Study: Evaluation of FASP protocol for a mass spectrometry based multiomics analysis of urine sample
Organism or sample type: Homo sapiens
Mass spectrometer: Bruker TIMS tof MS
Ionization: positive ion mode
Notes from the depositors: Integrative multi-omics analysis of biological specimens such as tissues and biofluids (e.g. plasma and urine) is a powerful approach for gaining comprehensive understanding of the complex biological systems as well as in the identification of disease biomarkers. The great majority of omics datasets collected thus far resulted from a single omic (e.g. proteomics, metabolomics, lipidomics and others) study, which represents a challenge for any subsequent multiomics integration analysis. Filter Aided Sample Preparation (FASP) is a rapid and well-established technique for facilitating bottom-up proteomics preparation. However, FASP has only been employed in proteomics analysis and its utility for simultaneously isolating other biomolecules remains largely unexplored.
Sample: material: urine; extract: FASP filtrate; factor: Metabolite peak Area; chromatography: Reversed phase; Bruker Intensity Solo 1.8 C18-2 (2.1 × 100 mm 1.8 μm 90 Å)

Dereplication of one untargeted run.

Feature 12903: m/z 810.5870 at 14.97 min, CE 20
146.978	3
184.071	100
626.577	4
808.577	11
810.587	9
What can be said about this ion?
C46H85NO8P+; most likely C46H84NO8P as [M+H]+. No structure assigned. Class: Glycerophospholipids.
Peak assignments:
184.071 C5H15NO4P+
810.587 C46H85NO8P+ precursor

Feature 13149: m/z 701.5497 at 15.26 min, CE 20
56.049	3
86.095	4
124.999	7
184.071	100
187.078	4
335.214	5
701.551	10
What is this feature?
Lipid SM 34:2;O2 (C39H77N2O6P, [M+H]+); chains and positions are not fixed.
Peak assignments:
86.095 C5H12N+
184.071 C5H15NO4P+
701.551 C39H78N2O6P+ precursor

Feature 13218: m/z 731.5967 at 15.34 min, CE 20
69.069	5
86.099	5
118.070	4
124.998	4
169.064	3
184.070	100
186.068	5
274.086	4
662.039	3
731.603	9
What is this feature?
Composition C41H84N2O6P+; not identified further. Class: Sphingolipids.
Peak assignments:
69.069 C5H9+
184.070 C5H15NO4P+
731.603 C41H84N2O6P+ precursor

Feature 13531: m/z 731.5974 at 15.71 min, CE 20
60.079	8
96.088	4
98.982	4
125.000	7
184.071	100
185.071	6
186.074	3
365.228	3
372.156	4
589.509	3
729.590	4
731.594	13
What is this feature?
[M+H]+ of SM 36:1;O2, C41H83N2O6P (rule-based lipid annotation).
Peak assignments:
60.079 C3H10N+
125.000 C2H6O4P+
184.071 C5H15NO4P+

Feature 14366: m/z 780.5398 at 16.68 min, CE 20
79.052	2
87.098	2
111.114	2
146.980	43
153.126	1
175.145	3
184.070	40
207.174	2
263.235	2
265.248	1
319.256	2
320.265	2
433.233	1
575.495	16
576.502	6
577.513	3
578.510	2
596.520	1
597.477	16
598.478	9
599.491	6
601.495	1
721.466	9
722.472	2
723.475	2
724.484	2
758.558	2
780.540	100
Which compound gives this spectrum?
Composition C42H80NNaO8P+; not identified further. Class: Glycerophospholipids.
Peak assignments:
146.980 C2H5NaO4P+
721.466 C39H71NaO8P+
724.484 C38H72NNaO8P+
780.540 C42H80NNaO8P+ precursor

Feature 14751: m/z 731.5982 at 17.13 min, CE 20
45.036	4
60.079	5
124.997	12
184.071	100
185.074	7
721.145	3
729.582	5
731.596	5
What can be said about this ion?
sphingomyelin; SM 36:1;O2; C41H83N2O6P; [M+H]+.
Peak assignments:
60.079 C3H10N+
184.071 C5H15NO4P+
731.596 C41H84N2O6P+ precursor

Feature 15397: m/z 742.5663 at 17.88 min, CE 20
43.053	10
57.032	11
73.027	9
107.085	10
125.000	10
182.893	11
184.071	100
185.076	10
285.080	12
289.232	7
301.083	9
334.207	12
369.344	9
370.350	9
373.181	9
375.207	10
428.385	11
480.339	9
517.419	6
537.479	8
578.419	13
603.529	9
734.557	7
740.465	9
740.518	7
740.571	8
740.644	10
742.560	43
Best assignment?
[M+H]+ of PC O-34:3, C42H80NO7P (rule-based lipid annotation).
Peak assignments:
43.053 C3H7+
57.032 C3H5O+
73.027 C3H5O2+
107.085 C8H11+
125.000 C2H6O4P+
184.071 C5H15NO4P+
428.385 C29H50NO+
480.339 C24H51NO6P+
517.419 C33H57O4+
578.419 C30H61NO7P+

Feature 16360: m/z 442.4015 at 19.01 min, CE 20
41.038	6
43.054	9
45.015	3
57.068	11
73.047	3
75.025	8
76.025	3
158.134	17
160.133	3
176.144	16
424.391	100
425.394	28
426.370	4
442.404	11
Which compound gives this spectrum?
Precursor ion composition C30H52NO+; no structure assigned.
Peak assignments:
41.038 C3H5+
43.054 C3H7+
57.068 C4H9+
176.144 C12H18N+
424.391 C30H50N+
442.404 C30H52NO+ precursor

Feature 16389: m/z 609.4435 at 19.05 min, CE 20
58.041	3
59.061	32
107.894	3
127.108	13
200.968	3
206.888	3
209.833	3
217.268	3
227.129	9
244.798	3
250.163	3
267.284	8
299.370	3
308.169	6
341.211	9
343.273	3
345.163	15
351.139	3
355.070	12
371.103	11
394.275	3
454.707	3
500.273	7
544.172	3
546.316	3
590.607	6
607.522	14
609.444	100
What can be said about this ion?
Unassigned.

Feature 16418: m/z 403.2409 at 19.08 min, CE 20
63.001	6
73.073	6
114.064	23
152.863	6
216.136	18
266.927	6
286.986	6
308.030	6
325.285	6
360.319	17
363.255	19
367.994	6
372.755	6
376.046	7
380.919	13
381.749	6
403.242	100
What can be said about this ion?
No confident match or formula.

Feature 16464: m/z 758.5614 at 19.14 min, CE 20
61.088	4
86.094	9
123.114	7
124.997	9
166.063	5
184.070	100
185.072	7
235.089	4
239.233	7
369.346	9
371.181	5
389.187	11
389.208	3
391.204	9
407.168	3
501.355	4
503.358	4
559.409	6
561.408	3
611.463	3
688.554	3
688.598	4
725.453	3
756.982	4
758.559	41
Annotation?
phosphatidylcholine; PC 34:2; C42H80NO8P; [M+H]+.
Peak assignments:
184.070 C5H15NO4P+
239.233 C16H31O+
369.346 C27H45+
559.409 C31H60O6P+
758.559 C42H81NO8P+ precursor

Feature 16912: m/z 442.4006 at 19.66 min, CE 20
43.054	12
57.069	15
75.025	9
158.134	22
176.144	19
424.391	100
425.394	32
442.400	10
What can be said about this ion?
Ion C30H52NO+; neutral C30H51NO, RDBE 6; structure open.
Peak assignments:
43.054 C3H7+
57.069 C4H9+
176.144 C12H18N+
424.391 C30H50N+
442.400 C30H52NO+ precursor

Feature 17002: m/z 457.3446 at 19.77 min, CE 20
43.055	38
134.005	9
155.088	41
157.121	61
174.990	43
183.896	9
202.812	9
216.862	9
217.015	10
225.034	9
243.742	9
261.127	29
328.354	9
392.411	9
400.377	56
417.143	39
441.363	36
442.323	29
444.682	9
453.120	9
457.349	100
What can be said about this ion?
No annotation.

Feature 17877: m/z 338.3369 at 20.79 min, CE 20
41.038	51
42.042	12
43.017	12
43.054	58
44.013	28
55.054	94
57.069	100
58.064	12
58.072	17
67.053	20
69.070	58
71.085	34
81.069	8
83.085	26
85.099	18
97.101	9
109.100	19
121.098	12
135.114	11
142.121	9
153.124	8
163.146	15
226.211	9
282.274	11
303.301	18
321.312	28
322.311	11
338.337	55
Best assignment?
C22H44NO+; most likely C22H43NO as [M+H]+. No structure assigned.
Peak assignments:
41.038 C3H5+
43.017 C2H3O+
43.054 C3H7+
44.013 CH2NO+
55.054 C4H7+
57.069 C4H9+
58.064 C3H8N+
67.053 C5H7+
69.070 C5H9+
71.085 C5H11+
81.069 C6H9+
83.085 C6H11+
97.101 C7H13+
109.100 C8H13+
135.114 C10H15+
142.121 C8H16NO+
163.146 C12H19+
282.274 C18H36NO+
303.301 C22H39+
321.312 C22H41O+
322.311 C21H40NO+
338.337 C22H44NO+ precursor
